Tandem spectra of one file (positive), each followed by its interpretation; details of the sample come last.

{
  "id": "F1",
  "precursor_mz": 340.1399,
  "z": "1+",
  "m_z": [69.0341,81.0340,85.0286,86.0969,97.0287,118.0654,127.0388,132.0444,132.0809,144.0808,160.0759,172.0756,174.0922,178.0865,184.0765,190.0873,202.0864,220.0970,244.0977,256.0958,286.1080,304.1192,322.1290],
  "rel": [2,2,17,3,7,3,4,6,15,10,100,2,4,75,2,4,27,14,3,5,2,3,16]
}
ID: Likely formula C16H21NO7 ([M+H]+, ion C16H22NO7+). Estimated probability 0.99. Observed at 173 s.
Peaks:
- 322.1290 C16H20NO6+ (loss of H2O)
- 220.0970 C12H14NO3+ (loss of C4H8O4)
- 202.0864 C12H12NO2+ (loss of C4H10O5)
- 190.0873 C11H12NO2+ (loss of C5H10O5)
- 178.0865 C10H12NO2+ (loss of C6H10O5)
- 160.0759 C10H10NO+ (loss of C6H12O6)
- 144.0808 C10H10N+ (loss of C6H12O7)
- 132.0809 C9H10N+
- 132.0444 C8H6NO+
- 127.0388 C6H7O3+
- 97.0287 C5H5O2+
- 85.0286 C4H5O2+
Chance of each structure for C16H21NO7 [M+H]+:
- 32% OCC1OC(N2c3ccccc3C3(O)CCOC23)C(O)C(O)C1O
- 68% something else

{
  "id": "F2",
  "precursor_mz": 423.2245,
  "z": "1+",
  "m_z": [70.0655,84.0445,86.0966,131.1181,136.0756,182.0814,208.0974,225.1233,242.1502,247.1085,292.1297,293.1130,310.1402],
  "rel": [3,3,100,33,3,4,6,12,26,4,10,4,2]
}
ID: Likely formula C20H30N4O6 ([M+H]+, ion C20H31N4O6+). Likely class: Polypeptides. Estimated probability 1.00. Observed at 176 s.
Peaks:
- 293.1130 C14H17N2O5+ (loss of C6H14N2O)
- 292.1297 C14H18N3O4+ (loss of C6H13NO2)
- 247.1085 C13H15N2O3+ (loss of C7H16N2O3)
- 242.1502 C11H20N3O3+ (loss of C9H11NO3)
- 225.1233 C11H17N2O3+ (loss of C9H14N2O3)
- 208.0974 C11H14NO3+
- 131.1181 C6H15N2O+
- 86.0966 C5H12N+
Chance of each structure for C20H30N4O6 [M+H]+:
- 44% Ile-Gln-Tyr, CCC(C)C(N)C(=O)NC(CCC(N)=O)C(=O)NC(Cc1ccc(O)cc1)C(=O)O
- 8% Leu-Gln-Tyr, CC(C)CC(N)C(=O)NC(CCC(N)=O)C(=O)NC(Cc1ccc(O)cc1)C(=O)O
- 48% something else

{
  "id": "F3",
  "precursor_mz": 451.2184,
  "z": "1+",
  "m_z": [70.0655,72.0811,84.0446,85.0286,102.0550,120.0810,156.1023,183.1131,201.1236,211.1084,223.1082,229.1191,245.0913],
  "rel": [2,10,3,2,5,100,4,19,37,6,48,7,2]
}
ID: Ion formula C21H31N4O7+; adduct and structure open. Likely class: Polypeptides. Estimated probability 1.00. Observed at 180 s.
Peaks:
- 229.1191 C10H17N2O4+
- 223.1082 C11H15N2O3+
- 211.1084 C10H15N2O3+
- 201.1236 C9H17N2O3+
- 183.1131 C9H15N2O2+
- 156.1023 C8H14NO2+
- 120.0810 C8H10N+
- 102.0550 C4H8NO2+
- 72.0811 C4H10N+

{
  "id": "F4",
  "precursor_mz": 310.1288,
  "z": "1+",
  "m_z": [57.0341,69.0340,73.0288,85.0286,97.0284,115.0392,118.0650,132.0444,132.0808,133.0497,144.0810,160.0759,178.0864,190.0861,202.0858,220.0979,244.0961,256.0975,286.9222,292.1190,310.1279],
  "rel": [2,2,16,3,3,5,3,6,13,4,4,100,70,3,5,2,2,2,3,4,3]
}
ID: Likely formula C15H19NO6 ([M+H]+, ion C15H20NO6+). Estimated probability 0.97. Observed at 180 s.
Peaks:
- 310.1279 precursor
- 202.0858 C12H12NO2+ (loss of C3H8O4)
- 178.0864 C10H12NO2+ (loss of C5H8O4)
- 160.0759 C10H10NO+ (loss of C5H10O5)
- 132.0808 C9H10N+ (loss of C6H10O6)
- 132.0444 C8H6NO+ (loss of C7H14O5)
- 115.0392 C5H7O3+ (loss of C10H13NO3)
- 73.0288 C3H5O2+
Chance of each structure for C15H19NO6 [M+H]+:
- 12% OC1COC(OC23CCOC2Nc2ccccc23)C(O)C1O (in silico)
- 8% OC1COC(N2c3ccccc3C3(O)CCOC23)C(O)C1O (in silico)
- 80% something else

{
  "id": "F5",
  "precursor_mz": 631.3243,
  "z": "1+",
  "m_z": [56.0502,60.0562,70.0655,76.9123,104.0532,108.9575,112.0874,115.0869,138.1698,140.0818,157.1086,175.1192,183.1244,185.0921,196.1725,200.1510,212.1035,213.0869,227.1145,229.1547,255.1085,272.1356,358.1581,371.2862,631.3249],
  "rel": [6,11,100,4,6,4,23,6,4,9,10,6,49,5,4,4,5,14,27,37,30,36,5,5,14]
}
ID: Likely formula C26H46N8O8S ([M+H]+, ion C26H47N8O8S+). Likely class: Polypeptides. Estimated probability 0.94. Observed at 181 s.
Peaks:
- 631.3249 precursor
- 272.1356 C10H18N5O4+
- 229.1547 C11H21N2O3+
- 227.1145 C9H15N4O3+
- 212.1035 C9H14N3O3+
- 200.1510 C8H18N5O+
- 183.1244 C8H15N4O+
- 175.1192 C6H15N4O2+
- 157.1086 C6H13N4O+
- 140.0818 C6H10N3O+
- 115.0869 C5H11N2O+
- 112.0874 C5H10N3+
- 104.0532 C4H10NS+
- 70.0655 C4H8N+
- 56.0502 C3H6N+
Chance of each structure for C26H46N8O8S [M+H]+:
- 11% CSCCC(NC(=O)C(CC(=O)O)NC(=O)C(N)CCCNC(=N)N)C(=O)N1CCCC1C(=O)NC(CC(C)C)C(=O)O (in silico)
- 89% something else

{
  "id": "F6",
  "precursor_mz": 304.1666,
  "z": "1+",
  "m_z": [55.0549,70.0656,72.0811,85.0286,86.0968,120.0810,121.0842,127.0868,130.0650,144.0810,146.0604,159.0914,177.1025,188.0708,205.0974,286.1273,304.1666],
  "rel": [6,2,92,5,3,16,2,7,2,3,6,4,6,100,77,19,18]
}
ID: Putatively Val-trp (C16H21N3O3, [M+H]+): CC(C)C(N)C(=O)NC(Cc1c[nH]c2ccccc12)C(=O)O. (Carboxylic acids and derivatives). Observed at 182 s.
Peaks:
- 304.1666 precursor
- 205.0974 C11H13N2O2+ from *NC(Cc1c[nH]c2ccccc12)C(=O)O
- 188.0708 C11H10NO2+ from *C(Cc1c[nH]c2ccccc12)C(=O)O
- 159.0914 C10H11N2+ tryptophan immonium
- 146.0604 C9H8NO+ (loss of C7H14N2O2)
- 144.0810 C10H10N+ (loss of C6H12N2O3)
- 130.0650 C9H8N+ indolylmethyl (quinolinium)
- 127.0868 C6H11N2O+ (loss of C10H11NO2)
- 120.0810 C8H10N+ (loss of C8H12N2O3)
- 86.0968 C5H12N+
- 72.0811 C4H10N+ valine immonium
- 70.0656 C4H8N+
- 55.0549 C4H7+

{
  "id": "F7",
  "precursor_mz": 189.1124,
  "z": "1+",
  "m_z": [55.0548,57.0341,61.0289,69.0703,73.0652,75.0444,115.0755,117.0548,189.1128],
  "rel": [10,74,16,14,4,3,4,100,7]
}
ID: Likely formula C9H16O4 ([M+H]+, ion C9H17O4+). Estimated probability 0.85. Observed at 182 s.
Peaks:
- 189.1128 precursor
- 117.0548 C5H9O3+ (loss of C4H8O)
- 69.0703 C5H9+ (loss of C4H8O4)
- 61.0289 C2H5O2+ (loss of C7H12O2)
- 57.0341 C3H5O+ (loss of C6H12O3)
- 55.0548 C4H7+ (loss of C5H10O4)
Chance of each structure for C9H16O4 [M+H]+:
- 15% (2-ethyl-2-methyl-1,3-dioxolan-4-yl)methyl acetate, CCC1(C)OCC(COC(C)=O)O1
- 3% (5,6-dimethyl-1,4-dioxan-2-yl)methyl acetate, CC(=O)OCC1COC(C)C(C)O1
- 82% something else

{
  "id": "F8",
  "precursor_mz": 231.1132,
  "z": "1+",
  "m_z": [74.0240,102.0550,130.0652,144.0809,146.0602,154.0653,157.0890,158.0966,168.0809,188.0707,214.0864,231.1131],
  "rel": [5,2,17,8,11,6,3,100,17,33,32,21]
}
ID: Putatively Tetrahydroharman-3-carboxylic acid (C13H14N2O2, [M+H]+): CC1NC(C(=O)O)Cc2c1[nH]c1ccccc21. (Alkaloids and derivatives / Harmala alkaloids). Observed at 187 s.
Peaks:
- 231.1131 precursor
- 214.0864 C13H12NO2+ (loss of NH3)
- 188.0707 C11H10NO2+ (loss of C2H5N)
- 168.0809 C12H10N+ (loss of CH5NO2)
- 158.0966 C11H12N+ (loss of C2H3NO2)
- 154.0653 C11H8N+ (loss of C2H7NO2)
- 146.0602 C9H8NO+ (loss of C4H7NO)
- 144.0809 C10H10N+ (loss of C3H5NO2)
- 130.0652 C9H8N+ indolylmethyl (quinolinium)
- 102.0550 C4H8NO2+ (loss of C9H7N)
- 74.0240 C2H4NO2+ (loss of C11H11N)

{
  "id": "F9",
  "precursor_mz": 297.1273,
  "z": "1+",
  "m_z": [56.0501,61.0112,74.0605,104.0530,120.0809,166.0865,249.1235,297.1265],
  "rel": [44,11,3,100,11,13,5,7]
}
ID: C14H20N2O3S, seen as [M+H]+. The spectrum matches H-Met-Phe-OH, C(c1ccccc1)C(NC(=O)C(N)CCSC)C(=O)O (MSI level 2). Observed at 190 s.
Peaks:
- 297.1265 precursor
- 249.1235 C13H17N2O3+ (loss of CH4S)
- 166.0865 C9H12NO2+ from *NC(Cc1ccccc1)C(=O)O
- 120.0809 C8H10N+ phenylalanine immonium
- 104.0530 C4H10NS+ from *C(N)CCSC
- 74.0605 C3H8NO+
- 61.0112 C2H5S+
- 56.0501 C3H6N+

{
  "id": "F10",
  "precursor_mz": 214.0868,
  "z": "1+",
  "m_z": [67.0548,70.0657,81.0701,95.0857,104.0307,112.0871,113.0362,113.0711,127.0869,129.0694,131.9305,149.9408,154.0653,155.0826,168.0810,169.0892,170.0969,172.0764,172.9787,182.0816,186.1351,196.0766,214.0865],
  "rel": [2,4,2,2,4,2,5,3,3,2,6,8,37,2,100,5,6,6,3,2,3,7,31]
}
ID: Ion formula C13H12NO2+; adduct and structure open. Estimated probability 1.00. Observed at 191 s.
Peaks:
- 214.0865 precursor
- 196.0766 C13H10NO+ (loss of H2O)
- 172.0764 C11H10NO+ (loss of C2H2O)
- 170.0969 C12H12N+ (loss of CO2)
- 168.0810 C12H10N+ (loss of CH2O2)
- 154.0653 C11H8N+ (loss of C2H4O2)

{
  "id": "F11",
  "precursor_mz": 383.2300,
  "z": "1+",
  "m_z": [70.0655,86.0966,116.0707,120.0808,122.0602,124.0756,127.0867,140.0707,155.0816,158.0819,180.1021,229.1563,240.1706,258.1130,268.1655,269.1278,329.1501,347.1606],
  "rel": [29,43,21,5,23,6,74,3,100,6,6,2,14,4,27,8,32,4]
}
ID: Likely formula C18H30N4O5 ([M+H]+, ion C18H31N4O5+). Likely class: Polypeptides. Estimated probability 0.95. Observed at 194 s.
Peaks:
- 269.1278 C16H17N2O2+ (loss of C2H14N2O3)
- 268.1655 C13H22N3O3+ (loss of C5H9NO2)
- 258.1130 C15H16NO3+ (loss of C3H15N3O2)
- 240.1706 C12H22N3O2+ (loss of C6H9NO3)
- 180.1021 C10H14NO2+
- 158.0819 C7H12NO3+
- 155.0816 C7H11N2O2+
- 127.0867 C6H11N2O+
- 124.0756 C7H10NO+
- 122.0602 C7H8NO+
- 120.0808 C8H10N+
- 116.0707 C5H10NO2+
- 86.0966 C5H12N+
- 70.0655 C4H8N+
Chance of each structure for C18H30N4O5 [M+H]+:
- 21% CCC(C)C(NC(=O)C1CCCN1C(=O)CN)C(=O)N1CCCC1C(=O)O
- 8% CC(C)CC(NC(=O)C1CCCN1C(=O)CN)C(=O)N1CCCC1C(=O)O (in silico)
- 71% something else

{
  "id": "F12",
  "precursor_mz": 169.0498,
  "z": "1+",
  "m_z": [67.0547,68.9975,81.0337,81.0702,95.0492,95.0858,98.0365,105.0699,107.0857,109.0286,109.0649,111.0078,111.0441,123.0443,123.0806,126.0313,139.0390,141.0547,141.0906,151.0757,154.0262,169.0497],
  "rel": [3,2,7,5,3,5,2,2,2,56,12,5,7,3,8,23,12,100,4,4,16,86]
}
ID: Ion formula C8H9O4+; adduct and structure open. Estimated probability 1.00. Observed at 195 s.
Peaks:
- 169.0497 precursor
- 154.0262 C7H6O4+•
- 141.0547 C7H9O3+ (loss of CO)
- 139.0390 C7H7O3+ (loss of CH2O)
- 126.0313 C6H6O3+•
- 111.0441 C6H7O2+ (loss of C2H2O2)
- 111.0078 C5H3O3+ (loss of C3H6O)
- 109.0286 C6H5O2+ (loss of C2H4O2)
- 81.0702 C6H9+ (loss of C2O4)
- 81.0337 C5H5O+ (loss of C3H4O3)

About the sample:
Mass spectrometer: Q Exactive
Method: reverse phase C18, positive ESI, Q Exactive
Material: Burger
Extract: methanol-water 1:1
Title: Burger ingredients common human diet
